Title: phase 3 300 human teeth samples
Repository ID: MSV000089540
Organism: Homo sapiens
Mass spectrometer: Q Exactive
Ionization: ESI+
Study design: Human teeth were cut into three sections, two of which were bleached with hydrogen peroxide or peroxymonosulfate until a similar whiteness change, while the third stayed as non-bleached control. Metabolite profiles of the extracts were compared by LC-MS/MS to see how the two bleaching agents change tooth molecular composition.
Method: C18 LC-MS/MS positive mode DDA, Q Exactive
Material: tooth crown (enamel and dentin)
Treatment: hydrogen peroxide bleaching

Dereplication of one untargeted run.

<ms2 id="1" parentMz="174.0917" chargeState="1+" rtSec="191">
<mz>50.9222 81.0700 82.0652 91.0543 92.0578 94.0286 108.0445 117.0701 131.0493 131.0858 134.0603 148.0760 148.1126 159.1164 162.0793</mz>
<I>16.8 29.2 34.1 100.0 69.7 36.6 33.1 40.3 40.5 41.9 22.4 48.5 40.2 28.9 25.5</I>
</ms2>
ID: Ion formula C11H12NO+; adduct and structure open.
Fragment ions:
81.0700 = C6H9+
82.0652 = C5H8N+
91.0543 = C7H7+
94.0286 = C5H4NO+
108.0445 = C6H6NO+
117.0701 = C9H9+
131.0493 = C9H7O+
131.0858 = C10H11+
134.0603 = C8H8NO+
148.0760 = C9H10NO+

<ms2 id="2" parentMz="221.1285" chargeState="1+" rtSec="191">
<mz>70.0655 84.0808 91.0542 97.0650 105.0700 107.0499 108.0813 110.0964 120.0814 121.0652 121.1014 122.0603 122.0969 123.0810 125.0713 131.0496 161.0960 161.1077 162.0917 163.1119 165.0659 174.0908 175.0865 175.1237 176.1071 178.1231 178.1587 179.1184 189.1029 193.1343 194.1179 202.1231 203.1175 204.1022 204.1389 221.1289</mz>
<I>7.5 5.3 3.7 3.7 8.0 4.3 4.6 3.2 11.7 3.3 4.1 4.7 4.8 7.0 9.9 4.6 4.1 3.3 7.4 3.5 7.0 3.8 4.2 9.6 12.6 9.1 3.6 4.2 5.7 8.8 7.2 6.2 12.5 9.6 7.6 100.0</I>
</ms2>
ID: C12H17N2O2+; most likely C12H16N2O2 as [M+H]+. No structure assigned.
Fragment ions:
70.0655 = C4H8N+
84.0808 = C5H10N+
91.0542 = C7H7+
97.0650 = C6H9O+
105.0700 = C8H9+
107.0499 = C7H7O+
108.0813 = C7H10N+
110.0964 = C7H12N+
120.0814 = C8H10N+
121.0652 = C8H9O+
121.1014 = C9H13+
122.0603 = C7H8NO+
122.0969 = C8H12N+
123.0810 = C8H11O+
125.0713 = C6H9N2O+
131.0496 = C9H7O+
161.0960 = C11H13O+
161.1077 = C10H13N2+
162.0917 = C10H12NO+
163.1119 = C11H15O+
165.0659 = C8H9N2O2+
174.0908 = C11H12NO+
175.0865 = C10H11N2O+
175.1237 = C11H15N2+
176.1071 = C11H14NO+
178.1231 = C11H16NO+
179.1184 = C10H15N2O+
189.1029 = C11H13N2O+
193.1343 = C11H17N2O+
194.1179 = C11H16NO2+
203.1175 = C12H15N2O+
204.1022 = C12H14NO2+
221.1289 = C12H17N2O2+ (precursor)

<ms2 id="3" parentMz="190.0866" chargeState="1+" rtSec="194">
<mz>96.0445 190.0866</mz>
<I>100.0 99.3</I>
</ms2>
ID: Ion formula C11H12NO2+; adduct and structure open.
Fragment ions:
96.0445 = C5H6NO+
190.0866 = C11H12NO2+ (precursor)

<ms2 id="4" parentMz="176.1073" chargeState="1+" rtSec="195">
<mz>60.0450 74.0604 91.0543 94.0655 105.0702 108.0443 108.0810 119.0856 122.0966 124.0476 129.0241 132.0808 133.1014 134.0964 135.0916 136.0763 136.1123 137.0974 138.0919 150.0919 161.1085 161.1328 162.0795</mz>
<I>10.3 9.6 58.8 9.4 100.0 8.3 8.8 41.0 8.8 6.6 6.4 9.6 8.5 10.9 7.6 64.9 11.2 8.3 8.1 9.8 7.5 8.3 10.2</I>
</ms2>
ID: Ion formula C11H14NO+; adduct and structure open.
Fragment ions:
60.0450 = C2H6NO+
74.0604 = C3H8NO+
91.0543 = C7H7+
94.0655 = C6H8N+
105.0702 = C8H9+
108.0443 = C6H6NO+
108.0810 = C7H10N+
119.0856 = C9H11+
122.0966 = C8H12N+
132.0808 = C9H10N+
133.1014 = C10H13+
134.0964 = C9H12N+
136.0763 = C8H10NO+
138.0919 = C8H12NO+
150.0919 = C9H12NO+

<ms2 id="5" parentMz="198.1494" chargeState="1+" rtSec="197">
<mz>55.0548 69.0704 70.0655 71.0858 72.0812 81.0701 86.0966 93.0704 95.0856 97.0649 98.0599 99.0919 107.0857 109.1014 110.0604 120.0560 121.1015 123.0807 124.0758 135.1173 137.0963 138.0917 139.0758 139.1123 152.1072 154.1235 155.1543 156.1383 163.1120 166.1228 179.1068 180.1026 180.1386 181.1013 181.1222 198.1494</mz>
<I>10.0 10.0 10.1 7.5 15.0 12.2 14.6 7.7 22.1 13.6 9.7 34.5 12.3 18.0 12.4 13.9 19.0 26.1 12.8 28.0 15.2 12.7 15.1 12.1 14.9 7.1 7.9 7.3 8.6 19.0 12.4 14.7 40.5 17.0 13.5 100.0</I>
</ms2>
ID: Ion formula C11H20NO2+; adduct and structure open.
Fragment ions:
55.0548 = C4H7+
69.0704 = C5H9+
70.0655 = C4H8N+
71.0858 = C5H11+
72.0812 = C4H10N+
81.0701 = C6H9+
86.0966 = C5H12N+
93.0704 = C7H9+
95.0856 = C7H11+
97.0649 = C6H9O+
98.0599 = C5H8NO+
107.0857 = C8H11+
109.1014 = C8H13+
110.0604 = C6H8NO+
121.1015 = C9H13+
123.0807 = C8H11O+
124.0758 = C7H10NO+
135.1173 = C10H15+
137.0963 = C9H13O+
138.0917 = C8H12NO+
139.0758 = C8H11O2+
139.1123 = C9H15O+
152.1072 = C9H14NO+
154.1235 = C9H16NO+
156.1383 = C9H18NO+
163.1120 = C11H15O+
166.1228 = C10H16NO+
180.1386 = C11H18NO+
181.1222 = C11H17O2+
198.1494 = C11H20NO2+ (precursor)

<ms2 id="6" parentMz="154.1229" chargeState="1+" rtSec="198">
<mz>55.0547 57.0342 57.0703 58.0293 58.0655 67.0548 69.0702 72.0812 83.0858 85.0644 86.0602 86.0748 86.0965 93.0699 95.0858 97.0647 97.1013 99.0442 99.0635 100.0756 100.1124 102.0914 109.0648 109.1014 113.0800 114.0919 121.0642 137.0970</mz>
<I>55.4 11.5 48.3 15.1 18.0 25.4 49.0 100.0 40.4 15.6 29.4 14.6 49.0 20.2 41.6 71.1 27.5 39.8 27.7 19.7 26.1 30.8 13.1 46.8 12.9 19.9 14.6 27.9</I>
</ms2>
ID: Ion formula C9H16NO+; adduct and structure open.
Fragment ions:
55.0547 = C4H7+
57.0342 = C3H5O+
57.0703 = C4H9+
58.0293 = C2H4NO+
58.0655 = C3H8N+
67.0548 = C5H7+
69.0702 = C5H9+
72.0812 = C4H10N+
83.0858 = C6H11+
85.0644 = C5H9O+
86.0602 = C4H8NO+
86.0965 = C5H12N+
93.0699 = C7H9+
95.0858 = C7H11+
97.0647 = C6H9O+
97.1013 = C7H13+
100.0756 = C5H10NO+
100.1124 = C6H14N+
102.0914 = C5H12NO+
109.0648 = C7H9O+
109.1014 = C8H13+
114.0919 = C6H12NO+
137.0970 = C9H13O+

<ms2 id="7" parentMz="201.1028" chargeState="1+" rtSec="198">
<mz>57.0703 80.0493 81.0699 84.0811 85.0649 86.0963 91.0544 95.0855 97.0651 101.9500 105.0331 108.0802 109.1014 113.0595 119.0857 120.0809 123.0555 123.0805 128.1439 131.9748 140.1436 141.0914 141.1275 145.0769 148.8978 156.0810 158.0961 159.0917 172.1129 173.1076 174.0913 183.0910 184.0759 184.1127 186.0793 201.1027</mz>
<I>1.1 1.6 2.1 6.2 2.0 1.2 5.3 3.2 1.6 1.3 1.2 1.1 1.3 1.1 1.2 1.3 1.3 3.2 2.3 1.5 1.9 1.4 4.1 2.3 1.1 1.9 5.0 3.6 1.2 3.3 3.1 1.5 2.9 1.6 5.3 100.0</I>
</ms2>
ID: The ion is best explained as C12H13N2O+.
Fragment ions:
57.0703 = C4H9+
80.0493 = C5H6N+
81.0699 = C6H9+
85.0649 = C5H9O+
91.0544 = C7H7+
97.0651 = C6H9O+
105.0331 = C7H5O+
108.0802 = C7H10N+
119.0857 = C9H11+
120.0809 = C8H10N+
123.0555 = C6H7N2O+
123.0805 = C8H11O+
145.0769 = C9H9N2+
156.0810 = C11H10N+
158.0961 = C11H12N+
159.0917 = C10H11N2+
173.1076 = C11H13N2+
174.0913 = C11H12NO+
184.0759 = C12H10NO+
186.0793 = C11H10N2O+•
201.1027 = C12H13N2O+ (precursor)

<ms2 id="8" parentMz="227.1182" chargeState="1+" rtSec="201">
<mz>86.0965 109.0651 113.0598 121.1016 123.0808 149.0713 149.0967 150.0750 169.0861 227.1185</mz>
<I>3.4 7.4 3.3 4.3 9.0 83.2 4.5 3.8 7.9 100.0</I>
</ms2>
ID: Ion formula C14H15N2O+; adduct and structure open.
Fragment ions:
109.0651 = C7H9O+
123.0808 = C8H11O+
149.0713 = C8H9N2O+
149.0967 = C10H13O+
227.1185 = C14H15N2O+ (precursor)

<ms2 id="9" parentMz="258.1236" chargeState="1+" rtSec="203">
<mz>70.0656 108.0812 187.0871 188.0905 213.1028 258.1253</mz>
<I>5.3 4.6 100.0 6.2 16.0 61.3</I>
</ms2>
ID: C14H16N3O2+; most likely C14H15N3O2 as [M+H]+. No structure assigned.
Fragment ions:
70.0656 = C4H8N+
108.0812 = C7H10N+
187.0871 = C11H11N2O+
213.1028 = C13H13N2O+
258.1253 = C14H16N3O2+ (precursor)

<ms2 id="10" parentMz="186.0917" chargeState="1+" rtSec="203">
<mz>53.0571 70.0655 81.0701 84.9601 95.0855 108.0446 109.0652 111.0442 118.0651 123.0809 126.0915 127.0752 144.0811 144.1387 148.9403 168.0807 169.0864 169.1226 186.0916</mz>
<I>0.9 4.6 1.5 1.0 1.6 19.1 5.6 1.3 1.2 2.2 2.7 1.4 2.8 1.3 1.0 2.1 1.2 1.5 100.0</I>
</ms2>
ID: Ion formula C12H12NO+; adduct and structure open.
Fragment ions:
70.0655 = C4H8N+
81.0701 = C6H9+
108.0446 = C6H6NO+
109.0652 = C7H9O+
118.0651 = C8H8N+
144.0811 = C10H10N+
168.0807 = C12H10N+
186.0916 = C12H12NO+ (precursor)

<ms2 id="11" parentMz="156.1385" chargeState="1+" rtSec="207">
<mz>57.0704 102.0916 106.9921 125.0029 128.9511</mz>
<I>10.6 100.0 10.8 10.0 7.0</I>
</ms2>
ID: Ion formula C9H18NO+; adduct and structure open.
Fragment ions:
57.0704 = C4H9+
102.0916 = C5H12NO+

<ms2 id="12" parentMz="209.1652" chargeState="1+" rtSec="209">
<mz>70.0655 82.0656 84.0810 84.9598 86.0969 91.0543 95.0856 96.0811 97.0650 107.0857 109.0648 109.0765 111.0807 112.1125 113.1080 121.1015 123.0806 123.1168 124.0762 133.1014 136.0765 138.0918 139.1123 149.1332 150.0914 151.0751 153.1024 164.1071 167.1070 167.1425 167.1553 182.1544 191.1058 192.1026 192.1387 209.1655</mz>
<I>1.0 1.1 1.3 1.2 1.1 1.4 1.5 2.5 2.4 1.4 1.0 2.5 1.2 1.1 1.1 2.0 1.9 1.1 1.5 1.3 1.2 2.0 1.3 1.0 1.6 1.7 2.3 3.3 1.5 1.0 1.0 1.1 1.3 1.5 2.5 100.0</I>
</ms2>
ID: C12H21N2O+; most likely C12H20N2O as [M+H]+. No structure assigned.
Fragment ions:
70.0655 = C4H8N+
82.0656 = C5H8N+
84.0810 = C5H10N+
86.0969 = C5H12N+
91.0543 = C7H7+
95.0856 = C7H11+
96.0811 = C6H10N+
97.0650 = C6H9O+
107.0857 = C8H11+
109.0648 = C7H9O+
109.0765 = C6H9N2+
111.0807 = C7H11O+
112.1125 = C7H14N+
113.1080 = C6H13N2+
121.1015 = C9H13+
123.0806 = C8H11O+
123.1168 = C9H15+
124.0762 = C7H10NO+
133.1014 = C10H13+
136.0765 = C8H10NO+
138.0918 = C8H12NO+
139.1123 = C9H15O+
149.1332 = C11H17+
150.0914 = C9H12NO+
153.1024 = C8H13N2O+
164.1071 = C10H14NO+
167.1425 = C11H19O+
167.1553 = C10H19N2+
182.1544 = C11H20NO+
192.1387 = C12H18NO+
209.1655 = C12H21N2O+ (precursor)
Structure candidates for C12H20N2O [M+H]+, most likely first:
Ammodendrine, CC(=O)N1C=C(C2CCCCN2)CCC1, p=0.29
none of these, p=0.71

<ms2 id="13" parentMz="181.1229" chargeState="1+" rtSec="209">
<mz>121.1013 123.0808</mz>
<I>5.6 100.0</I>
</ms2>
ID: C11H17O2+; most likely C11H16O2 as [M+H]+. No structure assigned.
Fragment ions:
121.1013 = C9H13+
123.0808 = C8H11O+
Structure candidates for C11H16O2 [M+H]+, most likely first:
3,4,4-trimethyl-5-(2-oxopropyl)cyclopent-2-en-1-one, CC(=O)CC1C(=O)C=C(C)C1(C)C, p=0.07
3-methyl-2-(3-oxobutyl)cyclohex-2-en-1-one, CC(=O)CCC1=C(C)CCCC1=O, p=0.06
none of these, p=0.87

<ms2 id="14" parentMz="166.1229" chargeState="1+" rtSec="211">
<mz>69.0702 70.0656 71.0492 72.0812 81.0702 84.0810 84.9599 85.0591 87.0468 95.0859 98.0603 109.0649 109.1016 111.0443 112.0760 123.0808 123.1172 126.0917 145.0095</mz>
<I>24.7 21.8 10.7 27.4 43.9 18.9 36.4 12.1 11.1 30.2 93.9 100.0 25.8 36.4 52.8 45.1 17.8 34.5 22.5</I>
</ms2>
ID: Ion formula C10H16NO+; adduct and structure open.
Fragment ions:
69.0702 = C5H9+
70.0656 = C4H8N+
71.0492 = C4H7O+
72.0812 = C4H10N+
81.0702 = C6H9+
84.0810 = C5H10N+
95.0859 = C7H11+
98.0603 = C5H8NO+
109.0649 = C7H9O+
109.1016 = C8H13+
112.0760 = C6H10NO+
123.0808 = C8H11O+
123.1172 = C9H15+
126.0917 = C7H12NO+

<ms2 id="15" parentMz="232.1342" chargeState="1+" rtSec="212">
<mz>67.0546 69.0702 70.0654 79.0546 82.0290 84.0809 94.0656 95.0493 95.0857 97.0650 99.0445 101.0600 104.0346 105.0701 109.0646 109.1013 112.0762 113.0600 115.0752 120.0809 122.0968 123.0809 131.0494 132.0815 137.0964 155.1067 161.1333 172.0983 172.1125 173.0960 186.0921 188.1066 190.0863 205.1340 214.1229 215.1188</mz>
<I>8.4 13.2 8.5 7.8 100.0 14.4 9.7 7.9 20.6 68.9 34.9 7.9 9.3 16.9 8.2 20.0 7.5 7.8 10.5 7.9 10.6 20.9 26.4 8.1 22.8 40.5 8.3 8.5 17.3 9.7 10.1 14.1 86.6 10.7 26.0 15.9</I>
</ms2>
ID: Ion formula C14H18NO2+; adduct and structure open.
Fragment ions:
67.0546 = C5H7+
69.0702 = C5H9+
70.0654 = C4H8N+
79.0546 = C6H7+
82.0290 = C4H4NO+
84.0809 = C5H10N+
94.0656 = C6H8N+
95.0493 = C6H7O+
95.0857 = C7H11+
97.0650 = C6H9O+
99.0445 = C5H7O2+
101.0600 = C5H9O2+
105.0701 = C8H9+
109.0646 = C7H9O+
109.1013 = C8H13+
112.0762 = C6H10NO+
113.0600 = C6H9O2+
115.0752 = C6H11O2+
120.0809 = C8H10N+
122.0968 = C8H12N+
123.0809 = C8H11O+
131.0494 = C9H7O+
132.0815 = C9H10N+
137.0964 = C9H13O+
155.1067 = C9H15O2+
161.1333 = C12H17+
172.1125 = C12H14N+
173.0960 = C12H13O+
186.0921 = C12H12NO+
188.1066 = C12H14NO+
190.0863 = C11H12NO2+
214.1229 = C14H16NO+

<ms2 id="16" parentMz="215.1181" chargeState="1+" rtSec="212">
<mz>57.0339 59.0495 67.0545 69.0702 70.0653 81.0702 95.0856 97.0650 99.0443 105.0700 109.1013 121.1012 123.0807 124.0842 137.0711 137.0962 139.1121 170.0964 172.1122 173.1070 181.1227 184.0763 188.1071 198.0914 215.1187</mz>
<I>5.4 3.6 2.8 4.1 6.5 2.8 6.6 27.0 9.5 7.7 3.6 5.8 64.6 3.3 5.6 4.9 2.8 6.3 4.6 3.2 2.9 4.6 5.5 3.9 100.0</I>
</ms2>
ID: Ion formula C13H15N2O+; adduct and structure open.
Fragment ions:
57.0339 = C3H5O+
59.0495 = C3H7O+
67.0545 = C5H7+
69.0702 = C5H9+
70.0653 = C4H8N+
81.0702 = C6H9+
95.0856 = C7H11+
97.0650 = C6H9O+
105.0700 = C8H9+
121.1012 = C9H13+
123.0807 = C8H11O+
137.0711 = C7H9N2O+
137.0962 = C9H13O+
170.0964 = C12H12N+
172.1122 = C12H14N+
173.1070 = C11H13N2+
184.0763 = C12H10NO+
188.1071 = C12H14NO+
198.0914 = C13H12NO+
215.1187 = C13H15N2O+ (precursor)

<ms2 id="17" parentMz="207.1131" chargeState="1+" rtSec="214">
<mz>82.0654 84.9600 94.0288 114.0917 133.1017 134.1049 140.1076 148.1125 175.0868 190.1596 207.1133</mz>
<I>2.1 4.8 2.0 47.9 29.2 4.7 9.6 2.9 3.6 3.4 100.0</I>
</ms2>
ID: Ion formula C11H15N2O2+; adduct and structure open.
Fragment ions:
82.0654 = C5H8N+
94.0288 = C5H4NO+
114.0917 = C6H12NO+
133.1017 = C10H13+
140.1076 = C8H14NO+
148.1125 = C10H14N+
175.0868 = C10H11N2O+
207.1133 = C11H15N2O2+ (precursor)
Structure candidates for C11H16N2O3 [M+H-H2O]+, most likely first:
COC1CC(CO)N(C(=O)c2ccc[nH]2)C1, p=0.21
none of these, p=0.79

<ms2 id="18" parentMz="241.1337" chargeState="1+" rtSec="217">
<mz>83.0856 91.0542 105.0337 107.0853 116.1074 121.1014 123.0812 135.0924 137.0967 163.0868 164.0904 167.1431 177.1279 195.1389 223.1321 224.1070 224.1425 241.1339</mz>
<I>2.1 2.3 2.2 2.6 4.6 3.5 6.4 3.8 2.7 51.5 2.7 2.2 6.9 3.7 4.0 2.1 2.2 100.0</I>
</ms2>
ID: Ion formula C15H17N2O+; adduct and structure open.
Fragment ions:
83.0856 = C6H11+
91.0542 = C7H7+
105.0337 = C7H5O+
107.0853 = C8H11+
121.1014 = C9H13+
123.0812 = C8H11O+
135.0924 = C8H11N2+
137.0967 = C9H13O+
163.0868 = C9H11N2O+
224.1070 = C15H14NO+
241.1339 = C15H17N2O+ (precursor)
